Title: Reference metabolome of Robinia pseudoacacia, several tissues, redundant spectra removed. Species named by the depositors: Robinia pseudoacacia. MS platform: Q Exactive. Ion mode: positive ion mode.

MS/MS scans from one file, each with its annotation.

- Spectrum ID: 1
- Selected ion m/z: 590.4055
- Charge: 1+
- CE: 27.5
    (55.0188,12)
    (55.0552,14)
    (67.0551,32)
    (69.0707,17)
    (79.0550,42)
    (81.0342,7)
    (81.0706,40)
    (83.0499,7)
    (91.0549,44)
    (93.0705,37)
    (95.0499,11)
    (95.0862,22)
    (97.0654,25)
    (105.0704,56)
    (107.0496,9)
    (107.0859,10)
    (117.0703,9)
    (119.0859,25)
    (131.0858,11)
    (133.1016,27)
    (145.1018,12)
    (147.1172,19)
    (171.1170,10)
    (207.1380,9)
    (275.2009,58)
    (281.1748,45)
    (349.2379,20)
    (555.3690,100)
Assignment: Ion C34H56NO7+, likely [M+NH4]+ of C34H52O7; structure open.
Peaks:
55.0188: C3H3O+
55.0552: C4H7+
67.0551: C5H7+
69.0707: C5H9+
79.0550: C6H7+
81.0342: C5H5O+
81.0706: C6H9+
83.0499: C5H7O+
91.0549: C7H7+
93.0705: C7H9+
95.0499: C6H7O+
95.0862: C7H11+
97.0654: C6H9O+
105.0704: C8H9+
107.0496: C7H7O+
107.0859: C8H11+
117.0703: C9H9+
119.0859: C9H11+
131.0858: C10H11+
133.1016: C10H13+
145.1018: C11H13+
147.1172: C11H15+
171.1170: C13H15+
207.1380: C13H19O2+
275.2009: C18H27O2+
281.1748: C16H25O4+
349.2379: C21H33O4+
555.3690: C34H51O6+ loss of H2O + NH3

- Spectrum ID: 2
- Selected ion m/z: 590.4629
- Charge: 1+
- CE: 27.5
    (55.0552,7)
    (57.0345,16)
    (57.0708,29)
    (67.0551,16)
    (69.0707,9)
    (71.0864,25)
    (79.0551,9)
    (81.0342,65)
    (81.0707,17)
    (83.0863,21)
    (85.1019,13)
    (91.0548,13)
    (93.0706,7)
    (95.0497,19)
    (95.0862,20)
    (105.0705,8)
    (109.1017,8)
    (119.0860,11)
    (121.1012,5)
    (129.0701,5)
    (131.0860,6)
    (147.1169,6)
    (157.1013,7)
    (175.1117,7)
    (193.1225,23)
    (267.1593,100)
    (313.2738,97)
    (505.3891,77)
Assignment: Ion C32H64NO8+, likely [M+NH4]+ of C32H60O8; structure open.
Peaks:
55.0552: C4H7+
57.0345: C3H5O+
57.0708: C4H9+
67.0551: C5H7+
69.0707: C5H9+
71.0864: C5H11+
79.0551: C6H7+
81.0342: C5H5O+
81.0707: C6H9+
83.0863: C6H11+
85.1019: C6H13+
91.0548: C7H7+
93.0706: C7H9+
95.0497: C6H7O+
95.0862: C7H11+
105.0705: C8H9+
109.1017: C8H13+
119.0860: C9H11+
121.1012: C9H13+
129.0701: C10H9+
131.0860: C10H11+
147.1169: C11H15+
157.1013: C12H13+
175.1117: C12H15O+
193.1225: C12H17O2+
267.1593: C15H23O4+
313.2738: C19H37O3+
505.3891: C31H53O5+ loss of CH11NO3

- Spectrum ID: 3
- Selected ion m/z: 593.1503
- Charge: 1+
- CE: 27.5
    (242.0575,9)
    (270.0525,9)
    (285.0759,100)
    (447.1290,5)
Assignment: The ion is C27H29O15+.
Peaks:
285.0759: C16H13O5+
447.1290: C22H23O10+

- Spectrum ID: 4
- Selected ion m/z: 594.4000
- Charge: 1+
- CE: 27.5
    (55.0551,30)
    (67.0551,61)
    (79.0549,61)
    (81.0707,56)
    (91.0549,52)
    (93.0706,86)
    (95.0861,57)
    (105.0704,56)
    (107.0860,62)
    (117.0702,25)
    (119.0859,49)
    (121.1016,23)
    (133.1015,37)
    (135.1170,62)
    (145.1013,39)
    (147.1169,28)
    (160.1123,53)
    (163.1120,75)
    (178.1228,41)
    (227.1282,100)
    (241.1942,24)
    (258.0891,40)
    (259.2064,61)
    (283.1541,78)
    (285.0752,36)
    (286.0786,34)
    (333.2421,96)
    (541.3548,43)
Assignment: The ion is C33H56NO8+.
Peaks:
55.0551: C4H7+
67.0551: C5H7+
79.0549: C6H7+
81.0707: C6H9+
91.0549: C7H7+
93.0706: C7H9+
95.0861: C7H11+
105.0704: C8H9+
107.0860: C8H11+
117.0702: C9H9+
119.0859: C9H11+
121.1016: C9H13+
133.1015: C10H13+
135.1170: C10H15+
145.1013: C11H13+
147.1169: C11H15+
160.1123: C11H14N+
163.1120: C11H15O+
178.1228: C11H16NO+
227.1282: C12H19O4+
258.0891: C15H14O4+•
259.2064: C18H27O+
283.1541: C15H23O5+
285.0752: C16H13O5+
333.2421: C21H33O3+
541.3548: C33H49O6+ loss of 2 H2O + NH3

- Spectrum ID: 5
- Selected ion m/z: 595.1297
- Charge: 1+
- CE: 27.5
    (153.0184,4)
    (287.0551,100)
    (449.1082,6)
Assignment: Best ion formula, uncertain: C26H27O16+. Class: Flavonoids.
Chance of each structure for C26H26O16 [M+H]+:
O=C(O)C1OC(OC2C(Oc3c(O)cc4oc(-c5ccc(O)cc5)cc(=O)c4c3O)OCC(O)C2O)C(O)C(O)C1O, p=8%
O=C(O)C1OC(Oc2c(-c3ccc(O)cc3)oc3cc(O)cc(O)c3c2=O)C(OC2OCC(O)(CO)C2O)C(O)C1O, p=4%
none of these, p=88%
Peaks:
287.0551: C15H11O6+
449.1082: C21H21O11+

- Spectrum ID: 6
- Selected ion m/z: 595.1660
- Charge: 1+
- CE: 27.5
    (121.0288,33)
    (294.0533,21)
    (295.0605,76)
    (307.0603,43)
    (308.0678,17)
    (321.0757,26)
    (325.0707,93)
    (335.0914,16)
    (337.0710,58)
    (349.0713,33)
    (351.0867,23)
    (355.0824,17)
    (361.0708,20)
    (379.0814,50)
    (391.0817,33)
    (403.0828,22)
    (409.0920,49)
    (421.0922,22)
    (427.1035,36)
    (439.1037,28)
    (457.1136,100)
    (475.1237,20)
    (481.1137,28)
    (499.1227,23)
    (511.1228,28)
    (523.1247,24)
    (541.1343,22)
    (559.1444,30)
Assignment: Level 2: Vicenin 2 | C27H30O15 | [M+H]+ | OCC1OC(c2c(O)c(C3OC(CO)C(O)C(O)C3O)c3oc(-c4ccc(O)cc4)cc(=O)c3c2O)C(O)C(O)C1O Ambiguous: 5,7-dihydroxy-3-(4-hydroxyphenyl)-6,8-bis[3,4,5-trihydroxy-6-(hydroxymethyl)oxan-2-yl]chromen-4-one (O=c1c(-c2ccc(O)cc2)coc2c(C3OC(CO)C(O)C(O)C3O)c(O)c(C3OC(CO)C(O)C(O)C3O)c(O)c12) fits too. (Phenylpropanoids and polyketides > Flavonoids).
Peaks:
121.0288: C7H5O2+
294.0533: C17H10O5+•
295.0605: C17H11O5+
307.0603: C18H11O5+
308.0678: C18H12O5+•
321.0757: C19H13O5+
325.0707: C18H13O6+
335.0914: C20H15O5+
337.0710: C19H13O6+
351.0867: C20H15O6+
355.0824: C19H15O7+
427.1035: C22H19O9+
457.1136: C23H21O10+
475.1237: C23H23O11+
481.1137: C25H21O10+
499.1227: C25H23O11+ loss of C2H8O4
511.1228: C26H23O11+ loss of CH8O4
523.1247: C27H23O11+ loss of H8O4
541.1343: C27H25O12+ loss of 3 H2O
559.1444: C27H27O13+ loss of 2 H2O

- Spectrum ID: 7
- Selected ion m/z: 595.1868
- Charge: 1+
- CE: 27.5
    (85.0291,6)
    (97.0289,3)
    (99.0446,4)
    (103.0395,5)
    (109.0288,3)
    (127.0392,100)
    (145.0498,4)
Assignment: The ion is C24H35O17+. Class: Saccharolipids.
Peaks:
85.0291: C4H5O2+
103.0395: C4H7O3+
127.0392: C6H7O3+
145.0498: C6H9O4+

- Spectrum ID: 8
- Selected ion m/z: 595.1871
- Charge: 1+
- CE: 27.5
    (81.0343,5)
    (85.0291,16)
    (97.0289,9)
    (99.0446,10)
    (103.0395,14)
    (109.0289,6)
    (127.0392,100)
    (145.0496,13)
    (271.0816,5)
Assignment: The ion is C24H35O17+. Class: Saccharolipids.
Peaks:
81.0343: C5H5O+
85.0291: C4H5O2+
97.0289: C5H5O2+
99.0446: C5H7O2+
103.0395: C4H7O3+
109.0289: C6H5O2+
127.0392: C6H7O3+
145.0496: C6H9O4+
271.0816: C12H15O7+

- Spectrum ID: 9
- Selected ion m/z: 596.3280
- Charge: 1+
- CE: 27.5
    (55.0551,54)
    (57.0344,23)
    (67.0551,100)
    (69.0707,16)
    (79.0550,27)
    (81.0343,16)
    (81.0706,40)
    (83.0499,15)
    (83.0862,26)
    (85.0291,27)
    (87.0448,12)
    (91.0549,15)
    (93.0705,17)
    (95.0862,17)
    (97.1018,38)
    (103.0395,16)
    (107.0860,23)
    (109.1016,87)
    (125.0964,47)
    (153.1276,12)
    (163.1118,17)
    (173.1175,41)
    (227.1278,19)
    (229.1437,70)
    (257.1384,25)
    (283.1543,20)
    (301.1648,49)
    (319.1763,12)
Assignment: Ion C27H50NO13+, likely [M+NH4]+ of C27H46O13; structure open.
Peaks:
55.0551: C4H7+
57.0344: C3H5O+
67.0551: C5H7+
69.0707: C5H9+
79.0550: C6H7+
81.0343: C5H5O+
81.0706: C6H9+
83.0499: C5H7O+
83.0862: C6H11+
85.0291: C4H5O2+
87.0448: C4H7O2+
91.0549: C7H7+
93.0705: C7H9+
95.0862: C7H11+
97.1018: C7H13+
103.0395: C4H7O3+
107.0860: C8H11+
109.1016: C8H13+
125.0964: C8H13O+
153.1276: C10H17O+
163.1118: C11H15O+
173.1175: C9H17O3+
227.1278: C12H19O4+
229.1437: C12H21O4+
257.1384: C13H21O5+
283.1543: C15H23O5+
301.1648: C15H25O6+
319.1763: C15H27O7+

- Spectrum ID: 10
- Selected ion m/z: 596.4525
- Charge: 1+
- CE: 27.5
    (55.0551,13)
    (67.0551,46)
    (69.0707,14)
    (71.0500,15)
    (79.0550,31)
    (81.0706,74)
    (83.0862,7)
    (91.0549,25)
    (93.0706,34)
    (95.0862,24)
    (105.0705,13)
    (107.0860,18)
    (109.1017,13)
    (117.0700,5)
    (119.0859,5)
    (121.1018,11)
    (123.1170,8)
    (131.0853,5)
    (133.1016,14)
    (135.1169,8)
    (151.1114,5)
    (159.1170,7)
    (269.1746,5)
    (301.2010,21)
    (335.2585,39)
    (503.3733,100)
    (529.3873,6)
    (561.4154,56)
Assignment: Ion C34H62NO7+, likely [M+NH4]+ of C34H58O7; structure open.
Peaks:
55.0551: C4H7+
67.0551: C5H7+
69.0707: C5H9+
71.0500: C4H7O+
79.0550: C6H7+
81.0706: C6H9+
83.0862: C6H11+
91.0549: C7H7+
93.0706: C7H9+
95.0862: C7H11+
105.0705: C8H9+
107.0860: C8H11+
109.1017: C8H13+
117.0700: C9H9+
119.0859: C9H11+
121.1018: C9H13+
123.1170: C9H15+
131.0853: C10H11+
133.1016: C10H13+
135.1169: C10H15+
151.1114: C10H15O+
159.1170: C12H15+
269.1746: C15H25O4+
301.2010: C16H29O5+
335.2585: C21H35O3+
503.3733: C31H51O5+ loss of C3H11NO2
561.4154: C34H57O6+ loss of H2O + NH3

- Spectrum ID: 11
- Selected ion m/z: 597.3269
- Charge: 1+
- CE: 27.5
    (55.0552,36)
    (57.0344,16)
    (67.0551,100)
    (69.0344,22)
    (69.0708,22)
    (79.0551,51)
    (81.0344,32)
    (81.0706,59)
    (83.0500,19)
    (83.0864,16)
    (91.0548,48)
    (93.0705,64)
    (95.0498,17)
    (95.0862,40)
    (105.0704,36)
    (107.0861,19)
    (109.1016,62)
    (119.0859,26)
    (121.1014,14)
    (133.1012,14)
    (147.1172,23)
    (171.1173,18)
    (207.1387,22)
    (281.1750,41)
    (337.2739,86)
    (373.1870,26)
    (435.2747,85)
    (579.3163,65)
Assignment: The ion is C31H49O11+.
Peaks:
55.0552: C4H7+
57.0344: C3H5O+
67.0551: C5H7+
69.0344: C4H5O+
69.0708: C5H9+
79.0551: C6H7+
81.0344: C5H5O+
81.0706: C6H9+
83.0500: C5H7O+
83.0864: C6H11+
91.0548: C7H7+
93.0705: C7H9+
95.0498: C6H7O+
95.0862: C7H11+
105.0704: C8H9+
107.0861: C8H11+
109.1016: C8H13+
119.0859: C9H11+
121.1014: C9H13+
133.1012: C10H13+
147.1172: C11H15+
171.1173: C13H15+
207.1387: C13H19O2+
281.1750: C16H25O4+
337.2739: C21H37O3+
373.1870: C18H29O8+
435.2747: C25H39O6+
579.3163: C31H47O10+ loss of H2O

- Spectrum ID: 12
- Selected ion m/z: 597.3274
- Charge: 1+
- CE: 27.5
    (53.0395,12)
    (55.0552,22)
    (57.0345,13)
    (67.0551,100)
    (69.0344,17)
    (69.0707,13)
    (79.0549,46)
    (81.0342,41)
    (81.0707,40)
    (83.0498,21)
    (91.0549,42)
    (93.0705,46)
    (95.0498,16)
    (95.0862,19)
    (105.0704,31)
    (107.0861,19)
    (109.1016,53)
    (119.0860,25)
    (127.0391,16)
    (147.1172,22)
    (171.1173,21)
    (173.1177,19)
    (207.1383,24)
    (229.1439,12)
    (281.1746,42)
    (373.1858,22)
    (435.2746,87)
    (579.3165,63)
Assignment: The ion is C31H49O11+.
Peaks:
53.0395: C4H5+
55.0552: C4H7+
57.0345: C3H5O+
67.0551: C5H7+
69.0344: C4H5O+
69.0707: C5H9+
79.0549: C6H7+
81.0342: C5H5O+
81.0707: C6H9+
83.0498: C5H7O+
91.0549: C7H7+
93.0705: C7H9+
95.0498: C6H7O+
95.0862: C7H11+
105.0704: C8H9+
107.0861: C8H11+
109.1016: C8H13+
119.0860: C9H11+
127.0391: C6H7O3+
147.1172: C11H15+
171.1173: C13H15+
173.1177: C9H17O3+
207.1383: C13H19O2+
229.1439: C12H21O4+
281.1746: C16H25O4+
373.1858: C18H29O8+
435.2746: C25H39O6+
579.3165: C31H47O10+ loss of H2O

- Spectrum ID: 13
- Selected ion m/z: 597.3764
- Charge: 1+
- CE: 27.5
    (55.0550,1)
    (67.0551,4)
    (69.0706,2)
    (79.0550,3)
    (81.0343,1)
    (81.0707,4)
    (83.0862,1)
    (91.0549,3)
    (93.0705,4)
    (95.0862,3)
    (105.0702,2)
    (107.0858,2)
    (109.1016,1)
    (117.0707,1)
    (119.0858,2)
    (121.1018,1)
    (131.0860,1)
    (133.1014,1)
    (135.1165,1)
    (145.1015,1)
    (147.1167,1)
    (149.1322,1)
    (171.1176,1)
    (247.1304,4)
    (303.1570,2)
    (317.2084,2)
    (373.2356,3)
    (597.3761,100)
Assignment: Ion C34H54NaO7+, likely [M+Na]+ of C34H54O7; structure open.
Peaks:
55.0550: C4H7+
67.0551: C5H7+
69.0706: C5H9+
79.0550: C6H7+
81.0343: C5H5O+
81.0707: C6H9+
83.0862: C6H11+
91.0549: C7H7+
93.0705: C7H9+
95.0862: C7H11+
105.0702: C8H9+
107.0858: C8H11+
109.1016: C8H13+
117.0707: C9H9+
119.0858: C9H11+
121.1018: C9H13+
131.0860: C10H11+
133.1014: C10H13+
135.1165: C10H15+
145.1015: C11H13+
147.1167: C11H15+
149.1322: C11H17+
171.1176: C13H15+
247.1304: C13H20NaO3+
303.1570: C16H24NaO4+
317.2084: C18H30NaO3+
373.2356: C21H34NaO4+
597.3761: C34H54NaO7+ precursor

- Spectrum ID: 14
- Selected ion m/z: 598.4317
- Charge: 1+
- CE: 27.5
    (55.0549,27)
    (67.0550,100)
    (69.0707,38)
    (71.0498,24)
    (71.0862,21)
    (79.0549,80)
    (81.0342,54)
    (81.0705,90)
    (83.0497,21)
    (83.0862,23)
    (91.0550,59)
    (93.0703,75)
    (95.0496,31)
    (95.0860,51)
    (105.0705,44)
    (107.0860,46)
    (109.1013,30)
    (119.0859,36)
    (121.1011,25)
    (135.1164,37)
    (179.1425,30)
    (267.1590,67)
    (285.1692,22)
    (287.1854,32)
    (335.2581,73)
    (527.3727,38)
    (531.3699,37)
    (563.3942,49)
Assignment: Ion C33H60NO8+, likely [M+NH4]+ of C33H56O8; structure open.
Peaks:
55.0549: C4H7+
67.0550: C5H7+
69.0707: C5H9+
71.0498: C4H7O+
71.0862: C5H11+
79.0549: C6H7+
81.0342: C5H5O+
81.0705: C6H9+
83.0497: C5H7O+
83.0862: C6H11+
91.0550: C7H7+
93.0703: C7H9+
95.0496: C6H7O+
95.0860: C7H11+
105.0705: C8H9+
107.0860: C8H11+
109.1013: C8H13+
119.0859: C9H11+
121.1011: C9H13+
135.1164: C10H15+
179.1425: C12H19O+
267.1590: C15H23O4+
285.1692: C15H25O5+
287.1854: C15H27O5+
335.2581: C21H35O3+
527.3727: C33H51O5+ loss of H9NO3
531.3699: C32H51O6+ loss of CH9NO2
563.3942: C33H55O7+ loss of H2O + NH3

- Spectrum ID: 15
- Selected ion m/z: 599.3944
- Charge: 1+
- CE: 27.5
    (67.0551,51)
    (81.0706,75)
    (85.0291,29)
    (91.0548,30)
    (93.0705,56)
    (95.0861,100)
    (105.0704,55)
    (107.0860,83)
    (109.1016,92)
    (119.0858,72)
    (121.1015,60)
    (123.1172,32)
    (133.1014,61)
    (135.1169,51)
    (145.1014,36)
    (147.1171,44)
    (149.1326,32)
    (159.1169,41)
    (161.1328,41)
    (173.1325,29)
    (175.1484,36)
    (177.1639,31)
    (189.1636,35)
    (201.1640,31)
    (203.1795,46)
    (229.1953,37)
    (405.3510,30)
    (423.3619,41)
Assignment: The ion is C36H55O7+.
Peaks:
67.0551: C5H7+
81.0706: C6H9+
85.0291: C4H5O2+
91.0548: C7H7+
93.0705: C7H9+
95.0861: C7H11+
105.0704: C8H9+
107.0860: C8H11+
109.1016: C8H13+
119.0858: C9H11+
121.1015: C9H13+
123.1172: C9H15+
133.1014: C10H13+
135.1169: C10H15+
145.1014: C11H13+
147.1171: C11H15+
149.1326: C11H17+
159.1169: C12H15+
161.1328: C12H17+
173.1325: C13H17+
175.1484: C13H19+
177.1639: C13H21+
189.1636: C14H21+
201.1640: C15H21+
203.1795: C15H23+
229.1953: C17H25+
405.3510: C30H45+
423.3619: C30H47O+

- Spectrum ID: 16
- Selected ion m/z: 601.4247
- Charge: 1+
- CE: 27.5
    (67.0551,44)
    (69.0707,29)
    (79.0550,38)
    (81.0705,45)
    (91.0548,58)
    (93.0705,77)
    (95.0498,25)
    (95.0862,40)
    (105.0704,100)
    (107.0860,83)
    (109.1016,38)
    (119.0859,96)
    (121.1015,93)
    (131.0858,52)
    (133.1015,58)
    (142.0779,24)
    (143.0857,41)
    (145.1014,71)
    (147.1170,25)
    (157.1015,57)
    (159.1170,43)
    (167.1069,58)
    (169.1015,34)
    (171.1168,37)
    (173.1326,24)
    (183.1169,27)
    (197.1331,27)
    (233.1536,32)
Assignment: The ion is C40H57O4+. Class: Prenol lipids.
Peaks:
67.0551: C5H7+
69.0707: C5H9+
79.0550: C6H7+
81.0705: C6H9+
91.0548: C7H7+
93.0705: C7H9+
95.0498: C6H7O+
95.0862: C7H11+
105.0704: C8H9+
107.0860: C8H11+
109.1016: C8H13+
119.0859: C9H11+
121.1015: C9H13+
131.0858: C10H11+
133.1015: C10H13+
142.0779: C11H10+•
143.0857: C11H11+
145.1014: C11H13+
147.1170: C11H15+
157.1015: C12H13+
159.1170: C12H15+
167.1069: C10H15O2+
169.1015: C13H13+
171.1168: C13H15+
173.1326: C13H17+
183.1169: C14H15+
197.1331: C15H17+
233.1536: C15H21O2+

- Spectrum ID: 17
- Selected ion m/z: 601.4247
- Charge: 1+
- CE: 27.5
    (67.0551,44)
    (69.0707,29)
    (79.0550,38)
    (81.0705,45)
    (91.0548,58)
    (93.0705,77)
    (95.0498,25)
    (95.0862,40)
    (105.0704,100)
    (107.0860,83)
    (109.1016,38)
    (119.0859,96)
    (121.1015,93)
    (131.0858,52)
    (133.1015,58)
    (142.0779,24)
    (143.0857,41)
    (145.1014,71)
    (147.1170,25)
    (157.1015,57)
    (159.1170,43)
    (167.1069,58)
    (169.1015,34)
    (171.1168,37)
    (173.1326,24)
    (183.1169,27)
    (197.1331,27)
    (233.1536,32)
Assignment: The ion is C40H57O4+. Class: Prenol lipids.
Peaks:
67.0551: C5H7+
69.0707: C5H9+
79.0550: C6H7+
81.0705: C6H9+
91.0548: C7H7+
93.0705: C7H9+
95.0498: C6H7O+
95.0862: C7H11+
105.0704: C8H9+
107.0860: C8H11+
109.1016: C8H13+
119.0859: C9H11+
121.1015: C9H13+
131.0858: C10H11+
133.1015: C10H13+
142.0779: C11H10+•
143.0857: C11H11+
145.1014: C11H13+
147.1170: C11H15+
157.1015: C12H13+
159.1170: C12H15+
167.1069: C10H15O2+
169.1015: C13H13+
171.1168: C13H15+
173.1326: C13H17+
183.1169: C14H15+
197.1331: C15H17+
233.1536: C15H21O2+

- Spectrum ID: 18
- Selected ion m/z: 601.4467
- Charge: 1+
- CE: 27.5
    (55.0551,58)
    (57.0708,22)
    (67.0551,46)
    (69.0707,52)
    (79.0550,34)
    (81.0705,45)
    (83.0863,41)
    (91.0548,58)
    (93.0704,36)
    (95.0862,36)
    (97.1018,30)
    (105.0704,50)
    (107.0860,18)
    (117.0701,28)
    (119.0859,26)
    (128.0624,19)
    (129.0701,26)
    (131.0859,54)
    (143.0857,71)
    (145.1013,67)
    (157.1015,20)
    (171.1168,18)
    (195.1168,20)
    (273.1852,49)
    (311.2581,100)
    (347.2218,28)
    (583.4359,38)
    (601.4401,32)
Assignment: The ion is C37H61O6+.
Peaks:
55.0551: C4H7+
57.0708: C4H9+
67.0551: C5H7+
69.0707: C5H9+
79.0550: C6H7+
81.0705: C6H9+
83.0863: C6H11+
91.0548: C7H7+
93.0704: C7H9+
95.0862: C7H11+
97.1018: C7H13+
105.0704: C8H9+
107.0860: C8H11+
117.0701: C9H9+
119.0859: C9H11+
128.0624: C10H8+•
129.0701: C10H9+
131.0859: C10H11+
143.0857: C11H11+
145.1013: C11H13+
157.1015: C12H13+
171.1168: C13H15+
195.1168: C15H15+
273.1852: C18H25O2+
311.2581: C19H35O3+
347.2218: C21H31O4+
583.4359: C37H59O5+ loss of H2O

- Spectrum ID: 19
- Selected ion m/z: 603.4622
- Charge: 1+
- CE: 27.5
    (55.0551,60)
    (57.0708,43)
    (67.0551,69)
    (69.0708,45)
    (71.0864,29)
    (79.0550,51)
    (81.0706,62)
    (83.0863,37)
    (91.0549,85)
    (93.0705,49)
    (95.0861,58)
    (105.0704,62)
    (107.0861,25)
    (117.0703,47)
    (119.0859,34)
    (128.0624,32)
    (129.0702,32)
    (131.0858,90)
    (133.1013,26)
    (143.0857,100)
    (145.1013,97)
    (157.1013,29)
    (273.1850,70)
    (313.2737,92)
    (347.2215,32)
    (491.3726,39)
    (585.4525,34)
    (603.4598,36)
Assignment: The ion is C37H63O6+.
Peaks:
55.0551: C4H7+
57.0708: C4H9+
67.0551: C5H7+
69.0708: C5H9+
71.0864: C5H11+
79.0550: C6H7+
81.0706: C6H9+
83.0863: C6H11+
91.0549: C7H7+
93.0705: C7H9+
95.0861: C7H11+
105.0704: C8H9+
107.0861: C8H11+
117.0703: C9H9+
119.0859: C9H11+
128.0624: C10H8+•
129.0702: C10H9+
131.0858: C10H11+
133.1013: C10H13+
143.0857: C11H11+
145.1013: C11H13+
157.1013: C12H13+
273.1850: C18H25O2+
313.2737: C19H37O3+
347.2215: C21H31O4+
491.3726: C30H51O5+
585.4525: C37H61O5+ loss of H2O
603.4598: C37H63O6+ precursor

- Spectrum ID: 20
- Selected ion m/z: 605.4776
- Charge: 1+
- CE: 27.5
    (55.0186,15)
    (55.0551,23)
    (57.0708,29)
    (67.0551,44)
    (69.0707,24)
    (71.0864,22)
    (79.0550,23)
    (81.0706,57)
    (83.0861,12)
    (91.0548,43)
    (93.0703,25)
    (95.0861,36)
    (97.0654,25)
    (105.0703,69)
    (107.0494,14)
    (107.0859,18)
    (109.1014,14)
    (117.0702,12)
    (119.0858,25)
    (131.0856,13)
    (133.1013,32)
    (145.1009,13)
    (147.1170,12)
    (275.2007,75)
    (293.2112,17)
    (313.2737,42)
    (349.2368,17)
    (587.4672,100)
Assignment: The ion is C37H65O6+.
Peaks:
55.0186: C3H3O+
55.0551: C4H7+
57.0708: C4H9+
67.0551: C5H7+
69.0707: C5H9+
71.0864: C5H11+
79.0550: C6H7+
81.0706: C6H9+
83.0861: C6H11+
91.0548: C7H7+
93.0703: C7H9+
95.0861: C7H11+
97.0654: C6H9O+
105.0703: C8H9+
107.0494: C7H7O+
107.0859: C8H11+
109.1014: C8H13+
117.0702: C9H9+
119.0858: C9H11+
131.0856: C10H11+
133.1013: C10H13+
145.1009: C11H13+
147.1170: C11H15+
275.2007: C18H27O2+
293.2112: C18H29O3+
313.2737: C19H37O3+
349.2368: C21H33O4+
587.4672: C37H63O5+ loss of H2O
